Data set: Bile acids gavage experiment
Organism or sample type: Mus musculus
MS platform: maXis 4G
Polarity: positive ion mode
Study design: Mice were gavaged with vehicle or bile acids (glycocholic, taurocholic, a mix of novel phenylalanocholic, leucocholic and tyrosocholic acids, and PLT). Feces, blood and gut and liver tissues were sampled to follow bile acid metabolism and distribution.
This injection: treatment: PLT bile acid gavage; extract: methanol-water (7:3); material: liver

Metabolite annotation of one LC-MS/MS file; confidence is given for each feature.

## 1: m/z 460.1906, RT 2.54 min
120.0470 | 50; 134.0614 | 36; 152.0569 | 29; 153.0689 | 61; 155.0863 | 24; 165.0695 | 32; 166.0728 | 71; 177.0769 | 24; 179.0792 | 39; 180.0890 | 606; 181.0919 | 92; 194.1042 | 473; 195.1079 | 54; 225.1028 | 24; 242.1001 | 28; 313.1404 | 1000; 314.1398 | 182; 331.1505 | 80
[M+H]+ of C20H25N7O6: 5-methyltetrahydrofolic acid, CN1c2c(nc(N)[nH]c2=O)NCC1CNc1ccc(C(=O)NC(CCC(=O)O)C(=O)O)cc1. Estimated probability 0.93.
Peak assignments: m/z 180.0890 C7H10N5O+ from *C1CNc2nc(N)[nH]c(=O)c2N1C; m/z 313.1404 C14H21N2O6+
Chance of each structure for C20H25N7O6 [M+H]+: 5-methyltetrahydrofolic acid, CN1c2c(nc(N)[nH]c2=O)NCC1CNc1ccc(C(=O)NC(CCC(=O)O)C(=O)O)cc1, p=93%; other, p=7%

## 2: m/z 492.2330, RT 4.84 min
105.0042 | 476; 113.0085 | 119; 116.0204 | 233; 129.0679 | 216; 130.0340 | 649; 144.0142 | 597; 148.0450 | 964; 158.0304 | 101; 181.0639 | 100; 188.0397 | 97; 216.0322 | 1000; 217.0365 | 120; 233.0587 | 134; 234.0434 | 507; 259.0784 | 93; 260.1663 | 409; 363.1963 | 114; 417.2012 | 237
Ion C21H38N3O8S+, likely [M+H]+ of C21H37N3O8S; structure open. Estimated probability 0.96.
Peak assignments: m/z 113.0085 CH5O6+; m/z 144.0142 CH6NO7+; m/z 158.0304 C2H8NO7+; m/z 181.0639 C11H7N3+•; m/z 260.1663 C16H22NO2+; m/z 363.1963 C16H31N2O5S+
Chance of each structure for C21H37N3O8S [M+H]+: CCCCCCCCOC(=O)CCSCC(NC(=O)CCC(N)C(=O)O)C(=O)NCC(=O)O (in silico), p=11%; CCCCC(CC)COC(=O)CCSCC(NC(=O)CCC(N)C(=O)O)C(=O)NCC(=O)O (in silico), p=6%; other, p=83%

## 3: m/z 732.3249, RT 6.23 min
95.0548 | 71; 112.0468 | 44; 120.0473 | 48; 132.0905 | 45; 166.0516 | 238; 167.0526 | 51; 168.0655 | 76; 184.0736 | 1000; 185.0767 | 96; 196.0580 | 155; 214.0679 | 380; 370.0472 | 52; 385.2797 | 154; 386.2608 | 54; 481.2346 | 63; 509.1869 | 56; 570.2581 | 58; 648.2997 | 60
Formula C39H44F3N7O2S ([M+H]+), rings plus double bonds: 20. No structure assigned.

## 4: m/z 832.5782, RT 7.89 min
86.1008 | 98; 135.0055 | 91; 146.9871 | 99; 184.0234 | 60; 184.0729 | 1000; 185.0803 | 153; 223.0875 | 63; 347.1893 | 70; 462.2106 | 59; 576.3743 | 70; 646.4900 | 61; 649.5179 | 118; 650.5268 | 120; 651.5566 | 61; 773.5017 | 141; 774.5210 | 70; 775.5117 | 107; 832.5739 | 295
Ion formula C48H83NO8P+; adduct and structure open. Estimated probability 0.95.
Peak assignments: m/z 649.5179 C36H74O7P+

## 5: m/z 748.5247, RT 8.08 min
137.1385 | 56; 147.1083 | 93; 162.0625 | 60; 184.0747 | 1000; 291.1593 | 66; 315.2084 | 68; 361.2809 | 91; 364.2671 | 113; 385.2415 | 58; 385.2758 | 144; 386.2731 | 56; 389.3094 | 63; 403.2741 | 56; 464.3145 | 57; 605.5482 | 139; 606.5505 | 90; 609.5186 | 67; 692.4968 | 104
The ion is best explained as C43H75NO7P+.
Peak assignments: m/z 385.2758 C25H37O3+; m/z 464.3145 C23H47NO6P+; m/z 606.5505 C38H72NO4+

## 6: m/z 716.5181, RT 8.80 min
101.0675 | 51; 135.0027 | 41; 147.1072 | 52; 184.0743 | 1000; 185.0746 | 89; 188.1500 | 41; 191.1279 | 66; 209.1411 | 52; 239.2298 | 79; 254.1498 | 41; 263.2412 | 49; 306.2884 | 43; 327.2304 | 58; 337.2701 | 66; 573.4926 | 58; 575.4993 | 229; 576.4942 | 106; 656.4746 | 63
Ion formula C39H75NO8P+; adduct and structure open. Estimated probability 0.98.
Peak assignments: m/z 191.1279 C9H19O4+; m/z 327.2304 C15H36O5P+

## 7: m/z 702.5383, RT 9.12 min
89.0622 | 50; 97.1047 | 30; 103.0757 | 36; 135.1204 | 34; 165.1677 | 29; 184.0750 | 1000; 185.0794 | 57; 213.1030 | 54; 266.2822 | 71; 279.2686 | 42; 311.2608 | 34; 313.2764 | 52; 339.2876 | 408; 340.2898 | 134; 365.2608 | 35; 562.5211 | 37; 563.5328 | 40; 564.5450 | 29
Ion formula C39H77NO7P+; adduct and structure open. Estimated probability 1.00.
Peak assignments: m/z 279.2686 C19H35O+

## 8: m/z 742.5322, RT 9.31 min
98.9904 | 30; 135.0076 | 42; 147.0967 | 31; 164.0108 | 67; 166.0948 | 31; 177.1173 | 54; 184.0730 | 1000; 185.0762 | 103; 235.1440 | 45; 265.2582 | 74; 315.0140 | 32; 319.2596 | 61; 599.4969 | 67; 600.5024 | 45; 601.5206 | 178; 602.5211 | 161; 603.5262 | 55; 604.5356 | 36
Ion formula C41H77NO8P+; adduct and structure open. Likely class: Glycerophospholipids. Estimated probability 0.99.
Peak assignments: m/z 164.0108 C4H7NO4P+; m/z 600.5024 C38H66NO4+; m/z 601.5206 C39H69O4+

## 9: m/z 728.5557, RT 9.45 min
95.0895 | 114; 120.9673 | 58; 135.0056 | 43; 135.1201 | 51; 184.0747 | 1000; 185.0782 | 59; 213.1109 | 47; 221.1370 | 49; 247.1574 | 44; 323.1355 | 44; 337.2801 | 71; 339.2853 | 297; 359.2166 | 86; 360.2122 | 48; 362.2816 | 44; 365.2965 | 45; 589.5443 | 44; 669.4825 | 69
Precursor ion composition C41H79NO7P+; no structure assigned.

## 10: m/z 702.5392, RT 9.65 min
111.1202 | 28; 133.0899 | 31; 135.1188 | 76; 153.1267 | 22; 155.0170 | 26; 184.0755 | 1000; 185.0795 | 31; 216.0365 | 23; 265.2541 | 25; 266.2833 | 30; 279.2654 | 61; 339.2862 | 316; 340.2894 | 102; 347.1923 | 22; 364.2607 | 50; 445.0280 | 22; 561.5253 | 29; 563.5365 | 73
Level 4: C39H77NO7P+.

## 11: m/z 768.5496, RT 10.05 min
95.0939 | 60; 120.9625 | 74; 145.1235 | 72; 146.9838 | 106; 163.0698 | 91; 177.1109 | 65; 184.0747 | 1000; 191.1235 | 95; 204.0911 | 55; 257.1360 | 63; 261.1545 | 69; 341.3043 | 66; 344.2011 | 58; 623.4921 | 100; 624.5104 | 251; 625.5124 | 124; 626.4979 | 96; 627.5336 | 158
Ion formula C43H79NO8P+; adduct and structure open. Estimated probability 0.97.
Peak assignments: m/z 145.1235 C8H17O2+; m/z 344.2011 C17H31NO4P+
